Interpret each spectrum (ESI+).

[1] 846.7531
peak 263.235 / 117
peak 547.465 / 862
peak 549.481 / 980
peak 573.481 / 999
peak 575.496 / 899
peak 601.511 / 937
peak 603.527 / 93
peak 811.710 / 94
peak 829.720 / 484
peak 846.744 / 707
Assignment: Precursor ion composition C53H100NO6+; no structure assigned. Retention time: 10.2 min.
Annotated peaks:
829.720 C53H97O6+ (NH3 lost)
811.710 C53H95O5+ (H2O + NH3 lost)
263.235 C18H31O+

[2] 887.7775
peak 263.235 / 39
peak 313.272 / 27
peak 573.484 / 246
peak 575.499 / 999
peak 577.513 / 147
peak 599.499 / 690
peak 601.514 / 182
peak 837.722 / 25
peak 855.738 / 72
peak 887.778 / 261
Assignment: Composition C55H103N2O6+; not identified further. This ion alone may not settle the call. Retention time: 10.3 min.
Annotated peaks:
887.778 C55H103N2O6+ (precursor)
577.513 C32H69N2O6+

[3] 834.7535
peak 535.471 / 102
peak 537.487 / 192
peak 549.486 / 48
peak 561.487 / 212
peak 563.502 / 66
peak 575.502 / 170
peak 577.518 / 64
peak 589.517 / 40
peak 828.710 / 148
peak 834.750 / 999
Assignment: Lipid: TG 49:2 (C52H96O6, [M+NH4]+). Retention time: 10.3 min.
Annotated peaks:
834.750 C52H100NO6+ (precursor)
589.517 C38H69O4+
577.518 C37H69O4+
575.502 C37H67O4+
563.502 C36H67O4+
561.487 C36H65O4+
549.486 C35H65O4+
537.487 C34H65O4+
535.471 C34H63O4+

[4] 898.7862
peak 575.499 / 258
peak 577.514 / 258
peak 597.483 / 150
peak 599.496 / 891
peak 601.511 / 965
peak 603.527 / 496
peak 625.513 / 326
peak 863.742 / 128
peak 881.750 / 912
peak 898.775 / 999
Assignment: Composition C57H104NO6+; not identified further. Class: Glycerolipids. Retention time: 10.3 min.
Annotated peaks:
898.775 C57H104NO6+ (precursor)
863.742 C57H99O5+ (H2O + NH3 lost)
625.513 C41H69O4+
597.483 C39H65O4+
577.514 C37H69O4+
575.499 C37H67O4+

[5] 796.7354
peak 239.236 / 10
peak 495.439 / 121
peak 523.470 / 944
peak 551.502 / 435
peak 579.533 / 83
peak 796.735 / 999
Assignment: Lipid: TG 46:0 (C49H94O6, [M+NH4]+). Sum composition; the individual chains are not resolved. Retention time: 10.4 min.
Annotated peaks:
796.735 C49H98NO6+ (precursor)
579.533 C37H71O4+
551.502 C35H67O4+
523.470 C33H63O4+
495.439 C31H59O4+

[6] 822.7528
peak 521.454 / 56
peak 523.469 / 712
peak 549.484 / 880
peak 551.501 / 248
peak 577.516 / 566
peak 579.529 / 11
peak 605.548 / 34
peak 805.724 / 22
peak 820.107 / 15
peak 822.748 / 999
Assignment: [M+NH4]+ of TG 48:1, C51H96O6 (rule-based lipid annotation). Retention time: 10.4 min.
Annotated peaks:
822.748 C51H100NO6+ (precursor)
577.516 C37H69O4+
551.501 C35H67O4+
549.484 C35H65O4+
523.469 C33H63O4+
521.454 C33H61O4+

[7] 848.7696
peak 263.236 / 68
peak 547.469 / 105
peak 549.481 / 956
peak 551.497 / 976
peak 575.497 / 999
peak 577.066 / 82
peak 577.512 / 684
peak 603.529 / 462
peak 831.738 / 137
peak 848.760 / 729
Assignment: Lipid: TG 50:2 (C53H98O6, [M+NH4]+). Retention time: 10.4 min.
Annotated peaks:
831.738 C53H99O6+ (NH3 lost)
603.529 C39H71O4+
547.469 C35H63O4+
263.236 C18H31O+

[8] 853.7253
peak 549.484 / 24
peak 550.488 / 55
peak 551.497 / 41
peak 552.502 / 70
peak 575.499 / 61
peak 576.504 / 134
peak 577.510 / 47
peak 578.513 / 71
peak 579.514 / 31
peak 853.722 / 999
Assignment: Tentative composition C53H98NaO6+. Retention time: 10.4 min.
Annotated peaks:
853.722 C53H98NaO6+ (precursor)
551.497 C33H68NaO4+

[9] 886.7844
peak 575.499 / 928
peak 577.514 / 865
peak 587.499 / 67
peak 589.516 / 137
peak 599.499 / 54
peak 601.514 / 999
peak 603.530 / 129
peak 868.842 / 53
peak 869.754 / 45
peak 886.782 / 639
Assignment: triacylglycerol; TG 53:4; C56H100O6; [M+NH4]+. Retention time: 10.4 min.
Annotated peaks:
886.782 C56H104NO6+ (precursor)
869.754 C56H101O6+ (NH3 lost)
603.530 C39H71O4+
601.514 C39H69O4+
599.499 C39H67O4+
589.516 C38H69O4+
587.499 C38H67O4+
577.514 C37H69O4+
575.499 C37H67O4+

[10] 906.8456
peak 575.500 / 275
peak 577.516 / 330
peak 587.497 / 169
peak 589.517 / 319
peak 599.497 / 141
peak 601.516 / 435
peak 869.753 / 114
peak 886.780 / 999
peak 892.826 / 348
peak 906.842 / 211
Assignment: No confident match or formula. Retention time: 10.4 min.

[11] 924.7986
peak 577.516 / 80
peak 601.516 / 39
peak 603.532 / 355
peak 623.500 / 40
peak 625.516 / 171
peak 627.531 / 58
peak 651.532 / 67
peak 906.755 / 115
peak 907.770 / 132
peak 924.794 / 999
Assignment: triacylglycerol; TG 56:6; C59H102O6; [M+NH4]+. Retention time: 10.4 min.
Annotated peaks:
924.794 C59H106NO6+ (precursor)
907.770 C59H103O6+ (NH3 lost)
651.532 C43H71O4+
627.531 C41H71O4+
625.516 C41H69O4+
623.500 C41H67O4+
603.532 C39H71O4+
601.516 C39H69O4+
577.516 C37H69O4+

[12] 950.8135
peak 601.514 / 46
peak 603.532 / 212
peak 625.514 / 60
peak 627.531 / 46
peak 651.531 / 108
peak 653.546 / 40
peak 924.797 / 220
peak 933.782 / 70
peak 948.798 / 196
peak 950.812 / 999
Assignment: Composition C61H108NO6+; not identified further. Class: Glycerolipids. Retention time: 10.4 min.
Annotated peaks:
950.812 C61H108NO6+ (precursor)
924.797 C59H106NO6+ (C2H2 lost)
653.546 C43H73O4+
651.531 C43H71O4+
627.531 C41H71O4+
625.514 C41H69O4+
603.532 C39H71O4+
601.514 C39H69O4+

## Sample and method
Run type: pooled QC
Study: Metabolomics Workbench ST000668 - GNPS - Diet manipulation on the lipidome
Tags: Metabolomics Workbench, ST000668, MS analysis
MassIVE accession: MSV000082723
